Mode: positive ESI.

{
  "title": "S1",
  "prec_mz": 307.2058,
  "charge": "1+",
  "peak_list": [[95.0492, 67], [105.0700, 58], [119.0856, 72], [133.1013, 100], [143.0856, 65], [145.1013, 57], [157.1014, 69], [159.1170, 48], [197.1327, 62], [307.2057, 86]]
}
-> Tentative composition C22H27O+. RT = 10.3 min.
Peaks:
  m/z 307.2057 C22H27O+ precursor
  m/z 197.1327 C15H17+ (C7H10O lost)
  m/z 157.1014 C12H13+ (C10H14O lost)
  m/z 145.1013 C11H13+ (C11H14O lost)
  m/z 143.0856 C11H11+ (C11H16O lost)
  m/z 119.0856 C9H11+ (C13H16O lost)
  m/z 105.0700 C8H9+
  m/z 95.0492 C6H7O+

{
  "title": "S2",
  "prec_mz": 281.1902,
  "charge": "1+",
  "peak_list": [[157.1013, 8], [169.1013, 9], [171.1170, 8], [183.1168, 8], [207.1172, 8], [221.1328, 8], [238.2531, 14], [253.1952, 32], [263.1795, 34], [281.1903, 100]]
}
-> Ion formula C20H25O+; adduct and structure open. RT = 10.6 min.
Peaks:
  m/z 281.1903 C20H25O+ precursor
  m/z 263.1795 C20H23+ (H2O lost)
  m/z 253.1952 C19H25+ (CO lost)
  m/z 221.1328 C17H17+ (C3H8O lost)
  m/z 207.1172 C16H15+ (C4H10O lost)
  m/z 183.1168 C14H15+ (C6H10O lost)
  m/z 171.1170 C13H15+ (C7H10O lost)
  m/z 169.1013 C13H13+ (C7H12O lost)
  m/z 157.1013 C12H13+ (C8H12O lost)

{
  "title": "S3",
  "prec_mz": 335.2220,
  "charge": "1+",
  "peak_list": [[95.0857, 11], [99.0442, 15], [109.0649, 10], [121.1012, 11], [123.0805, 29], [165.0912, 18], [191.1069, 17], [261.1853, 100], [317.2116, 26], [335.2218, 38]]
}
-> C20H31O4+; most likely C20H30O4 as [M+H]+. No structure assigned. RT = 10.3 min.
Peaks:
  m/z 335.2218 C20H31O4+ precursor
  m/z 317.2116 C20H29O3+ (H2O lost)
  m/z 261.1853 C17H25O2+ (C3H6O2 lost)
  m/z 191.1069 C12H15O2+ (C8H16O2 lost)
  m/z 165.0912 C10H13O2+ (C10H18O2 lost)
  m/z 109.0649 C7H9O+
  m/z 99.0442 C5H7O2+
  m/z 95.0857 C7H11+

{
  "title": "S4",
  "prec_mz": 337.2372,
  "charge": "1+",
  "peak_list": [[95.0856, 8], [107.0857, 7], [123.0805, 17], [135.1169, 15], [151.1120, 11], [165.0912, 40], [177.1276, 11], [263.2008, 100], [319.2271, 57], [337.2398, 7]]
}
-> Ion formula C20H33O4+; adduct and structure open. RT = 10.6 min.
Peaks:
  m/z 337.2398 C20H33O4+ precursor
  m/z 319.2271 C20H31O3+ (H2O lost)
  m/z 263.2008 C17H27O2+ (C3H6O2 lost)
  m/z 177.1276 C12H17O+ (C8H16O3 lost)
  m/z 165.0912 C10H13O2+ (C10H20O2 lost)
  m/z 151.1120 C10H15O+ (C10H18O3 lost)
  m/z 135.1169 C10H15+
  m/z 107.0857 C8H11+
  m/z 95.0856 C7H11+

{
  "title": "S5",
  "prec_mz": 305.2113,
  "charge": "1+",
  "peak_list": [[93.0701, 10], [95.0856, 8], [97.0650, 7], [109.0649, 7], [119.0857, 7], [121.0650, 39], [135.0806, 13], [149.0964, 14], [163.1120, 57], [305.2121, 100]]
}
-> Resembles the [M+H-H2O]+ spectrum of FA 18:3;O (m/z 277.2162); the precursor differs by +CO. Ion formula C19H29O3+. The link is tentative. RT = 10.4 min.
Peaks:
  m/z 305.2121 C19H29O3+ precursor
  m/z 163.1120 C11H15O+ (C8H14O2 lost)
  m/z 149.0964 C10H13O+ (C9H16O2 lost)
  m/z 135.0806 C9H11O+ (C10H18O2 lost)
  m/z 121.0650 C8H9O+ (C11H20O2 lost)
  m/z 119.0857 C9H11+ (C10H18O3 lost)
  m/z 109.0649 C7H9O+ (C12H20O2 lost)
  m/z 97.0650 C6H9O+
  m/z 95.0856 C7H11+
  m/z 93.0701 C7H9+

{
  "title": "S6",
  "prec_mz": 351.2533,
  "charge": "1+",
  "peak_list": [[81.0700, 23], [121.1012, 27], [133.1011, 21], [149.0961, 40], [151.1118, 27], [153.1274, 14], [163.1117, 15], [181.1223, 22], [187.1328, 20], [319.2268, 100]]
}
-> Ion formula C21H35O4+; adduct and structure open. RT = 10.5 min.
Peaks:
  m/z 319.2268 C20H31O3+ (CH4O lost)
  m/z 187.1328 C10H19O3+ (C11H16O lost)
  m/z 181.1223 C11H17O2+ (C10H18O2 lost)
  m/z 163.1117 C11H15O+ (C10H20O3 lost)
  m/z 153.1274 C10H17O+ (C11H18O3 lost)
  m/z 151.1118 C10H15O+
  m/z 149.0961 C10H13O+
  m/z 81.0700 C6H9+

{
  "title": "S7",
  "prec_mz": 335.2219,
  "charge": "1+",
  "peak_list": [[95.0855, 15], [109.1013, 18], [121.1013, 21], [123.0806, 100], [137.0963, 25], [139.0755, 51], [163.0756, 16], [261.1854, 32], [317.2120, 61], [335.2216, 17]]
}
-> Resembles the [M+H-2H2O]+ spectrum of FA 18:2;O3 (m/z 293.2111); the precursor differs by +C2H2O. Ion formula C20H31O4+. The formula is firmer than the structure. RT = 10.6 min.
Peaks:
  m/z 335.2216 C20H31O4+ precursor
  m/z 317.2120 C20H29O3+ (H2O lost)
  m/z 163.0756 C10H11O2+ (C10H20O2 lost)
  m/z 139.0755 C8H11O2+ (C12H20O2 lost)
  m/z 109.1013 C8H13+
  m/z 95.0855 C7H11+

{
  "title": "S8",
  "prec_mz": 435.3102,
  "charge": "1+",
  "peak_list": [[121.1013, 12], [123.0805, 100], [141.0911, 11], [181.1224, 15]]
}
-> Tentative composition C26H43O5+. RT = 10.4 min.
Peaks:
  m/z 181.1224 C11H17O2+
  m/z 141.0911 C8H13O2+

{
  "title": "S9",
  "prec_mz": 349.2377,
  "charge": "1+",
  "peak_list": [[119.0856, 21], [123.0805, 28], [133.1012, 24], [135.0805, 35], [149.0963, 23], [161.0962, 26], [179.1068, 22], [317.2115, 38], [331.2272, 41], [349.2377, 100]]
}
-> Ion formula C21H33O4+; adduct and structure open. RT = 10.5 min.
Peaks:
  m/z 349.2377 C21H33O4+ precursor
  m/z 331.2272 C21H31O3+ (H2O lost)
  m/z 317.2115 C20H29O3+ (CH4O lost)
  m/z 179.1068 C11H15O2+ (C10H18O2 lost)
  m/z 161.0962 C11H13O+ (C10H20O3 lost)
  m/z 149.0963 C10H13O+
  m/z 135.0805 C9H11O+
  m/z 119.0856 C9H11+

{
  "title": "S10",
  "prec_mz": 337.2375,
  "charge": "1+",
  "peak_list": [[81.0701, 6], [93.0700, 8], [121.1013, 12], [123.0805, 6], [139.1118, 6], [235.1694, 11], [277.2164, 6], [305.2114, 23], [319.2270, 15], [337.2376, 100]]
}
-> Ion formula C20H33O4+; adduct and structure open. RT = 10.5 min.
Peaks:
  m/z 337.2376 C20H33O4+ precursor
  m/z 319.2270 C20H31O3+ (H2O lost)
  m/z 305.2114 C19H29O3+ (CH4O lost)
  m/z 277.2164 C18H29O2+ (C2H4O2 lost)
  m/z 235.1694 C15H23O2+ (C5H10O2 lost)
  m/z 139.1118 C9H15O+ (C11H18O3 lost)
  m/z 93.0700 C7H9+
  m/z 81.0701 C6H9+

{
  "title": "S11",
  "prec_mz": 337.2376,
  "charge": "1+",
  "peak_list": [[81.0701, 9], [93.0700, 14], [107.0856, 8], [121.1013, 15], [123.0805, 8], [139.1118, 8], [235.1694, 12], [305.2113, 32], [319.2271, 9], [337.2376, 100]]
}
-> Ion formula C20H33O4+; adduct and structure open. RT = 10.4 min.
Peaks:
  m/z 337.2376 C20H33O4+ precursor
  m/z 319.2271 C20H31O3+ (H2O lost)
  m/z 305.2113 C19H29O3+ (CH4O lost)
  m/z 235.1694 C15H23O2+ (C5H10O2 lost)
  m/z 139.1118 C9H15O+ (C11H18O3 lost)
  m/z 107.0856 C8H11+
  m/z 93.0700 C7H9+
  m/z 81.0701 C6H9+

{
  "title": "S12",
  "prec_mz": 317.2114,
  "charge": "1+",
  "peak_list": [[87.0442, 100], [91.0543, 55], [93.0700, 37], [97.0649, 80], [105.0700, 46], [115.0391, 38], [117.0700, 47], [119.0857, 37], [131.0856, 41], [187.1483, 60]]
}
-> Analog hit: nandrolone | CC12CCC3C4=C(CCC3C1CCC2O)CC(=O)CC4 | [M+H]+ | delta +42.0106 | +C2H2O. So [M+H]+ of C20H28O3. The formula is firmer than the structure. RT = 10.3 min.
Peaks:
  m/z 187.1483 C14H19+ (C6H10O3 lost)
  m/z 131.0856 C10H11+ (C10H18O3 lost)
  m/z 119.0857 C9H11+ (C11H18O3 lost)
  m/z 117.0700 C9H9+
  m/z 105.0700 C8H9+
  m/z 97.0649 C6H9O+
  m/z 93.0700 C7H9+
  m/z 91.0543 C7H7+

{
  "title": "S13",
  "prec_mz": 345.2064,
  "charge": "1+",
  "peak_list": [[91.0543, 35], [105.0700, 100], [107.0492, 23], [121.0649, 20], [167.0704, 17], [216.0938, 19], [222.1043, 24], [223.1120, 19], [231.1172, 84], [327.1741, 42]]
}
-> Ion formula C21H29O4+; adduct and structure open. RT = 10.3 min.
Peaks:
  m/z 231.1172 C18H15+ (C3H14O4 lost)
  m/z 167.0704 C9H11O3+ (C12H18O lost)
  m/z 121.0649 C8H9O+
  m/z 107.0492 C7H7O+
  m/z 105.0700 C8H9+
  m/z 91.0543 C7H7+

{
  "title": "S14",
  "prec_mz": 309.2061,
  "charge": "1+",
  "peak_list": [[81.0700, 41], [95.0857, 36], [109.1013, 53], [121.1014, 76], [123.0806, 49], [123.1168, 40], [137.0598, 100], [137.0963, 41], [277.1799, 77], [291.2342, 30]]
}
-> Ion formula C18H29O4+; adduct and structure open. RT = 10.6 min.
Peaks:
  m/z 277.1799 C17H25O3+ (CH4O lost)
  m/z 137.0598 C8H9O2+ (C10H20O2 lost)
  m/z 123.1168 C9H15+ (C9H14O4 lost)
  m/z 109.1013 C8H13+
  m/z 95.0857 C7H11+
  m/z 81.0700 C6H9+

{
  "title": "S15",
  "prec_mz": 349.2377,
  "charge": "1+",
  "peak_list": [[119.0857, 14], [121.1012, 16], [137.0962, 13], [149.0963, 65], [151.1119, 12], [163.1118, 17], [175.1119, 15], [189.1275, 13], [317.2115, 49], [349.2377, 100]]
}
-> Ion formula C21H33O4+; adduct and structure open. RT = 10.4 min.
Peaks:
  m/z 349.2377 C21H33O4+ precursor
  m/z 317.2115 C20H29O3+ (CH4O lost)
  m/z 189.1275 C13H17O+ (C8H16O3 lost)
  m/z 175.1119 C12H15O+ (C9H18O3 lost)
  m/z 163.1118 C11H15O+ (C10H18O3 lost)
  m/z 151.1119 C10H15O+ (C11H18O3 lost)
  m/z 149.0963 C10H13O+
  m/z 119.0857 C9H11+

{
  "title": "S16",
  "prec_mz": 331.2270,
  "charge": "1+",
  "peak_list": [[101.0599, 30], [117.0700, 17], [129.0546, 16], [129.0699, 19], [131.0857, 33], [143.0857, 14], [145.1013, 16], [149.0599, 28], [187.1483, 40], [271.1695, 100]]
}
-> Ion formula C21H31O3+; adduct and structure open. RT = 10.3 min.
Peaks:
  m/z 271.1695 C18H23O2+ (C3H8O lost)
  m/z 187.1483 C14H19+ (C7H12O3 lost)
  m/z 149.0599 C9H9O2+ (C12H22O lost)
  m/z 145.1013 C11H13+ (C10H18O3 lost)
  m/z 143.0857 C11H11+ (C10H20O3 lost)
  m/z 131.0857 C10H11+
  m/z 129.0699 C10H9+
  m/z 129.0546 C6H9O3+
  m/z 117.0700 C9H9+
  m/z 101.0599 C5H9O2+

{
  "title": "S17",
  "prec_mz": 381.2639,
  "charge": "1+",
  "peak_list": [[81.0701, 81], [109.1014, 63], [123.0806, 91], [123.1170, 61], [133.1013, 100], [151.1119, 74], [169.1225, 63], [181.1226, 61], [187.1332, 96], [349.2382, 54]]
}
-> Ion formula C22H37O5+; adduct and structure open. RT = 10.4 min.
Peaks:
  m/z 349.2382 C21H33O4+ (CH4O lost)
  m/z 187.1332 C10H19O3+ (C12H18O2 lost)
  m/z 181.1226 C11H17O2+
  m/z 169.1225 C10H17O2+
  m/z 151.1119 C10H15O+
  m/z 123.1170 C9H15+
  m/z 109.1014 C8H13+
  m/z 81.0701 C6H9+

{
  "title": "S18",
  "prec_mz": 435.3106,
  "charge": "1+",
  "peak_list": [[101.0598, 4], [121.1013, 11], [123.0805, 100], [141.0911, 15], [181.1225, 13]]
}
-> Tentative composition C26H43O5+. RT = 10.6 min.
Peaks:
  m/z 181.1225 C11H17O2+
  m/z 141.0911 C8H13O2+
  m/z 101.0598 C5H9O2+

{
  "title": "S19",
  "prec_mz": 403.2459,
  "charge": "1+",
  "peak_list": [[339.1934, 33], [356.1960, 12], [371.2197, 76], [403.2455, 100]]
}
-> C22H36NaO5+; most likely C22H36O5 as [M+Na]+. No structure assigned. RT = 10.4 min.
Ranked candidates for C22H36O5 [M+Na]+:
  COC1OC2(OC)CC(O)C(C)C2C2C(C(C)=CCC=C(C)C)CC(O)C12, p=0.08
  CCCCCC(C=CC1C(OC)CC(=O)C1CC=CCCCC(=O)O)OC, p=0.05
  none of these, p=0.87
Peaks:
  m/z 403.2455 C22H36NaO5+ precursor
  m/z 371.2197 C21H32NaO4+ (CH4O lost)

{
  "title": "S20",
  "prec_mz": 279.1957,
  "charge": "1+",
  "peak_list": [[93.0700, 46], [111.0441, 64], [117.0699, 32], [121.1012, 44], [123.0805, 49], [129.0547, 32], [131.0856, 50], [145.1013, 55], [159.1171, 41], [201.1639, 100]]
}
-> Ion formula C17H27O3+; adduct and structure open. RT = 10.4 min.
Peaks:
  m/z 201.1639 C15H21+ (C2H6O3 lost)
  m/z 145.1013 C11H13+ (C6H14O3 lost)
  m/z 131.0856 C10H11+ (C7H16O3 lost)
  m/z 129.0547 C6H9O3+ (C11H18 lost)
  m/z 117.0699 C9H9+ (C8H18O3 lost)
  m/z 111.0441 C6H7O2+ (C11H20O lost)
  m/z 93.0700 C7H9+ (C10H18O3 lost)

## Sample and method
Species: Pseudo-nitzschia cuspidata
Mass spectrometer: Q Exactive
Study design: Cultures of the diatom Pseudo-nitzschia cuspidata treated with jasmonic acid were analysed by LC-MS on a Q Exactive, alongside domoic acid and related standards, blanks and QC runs.
Sample: method: Q Exactive; treatment: jasmonic acid
Study: 220420 PcuspJA EnvMetabOrbi
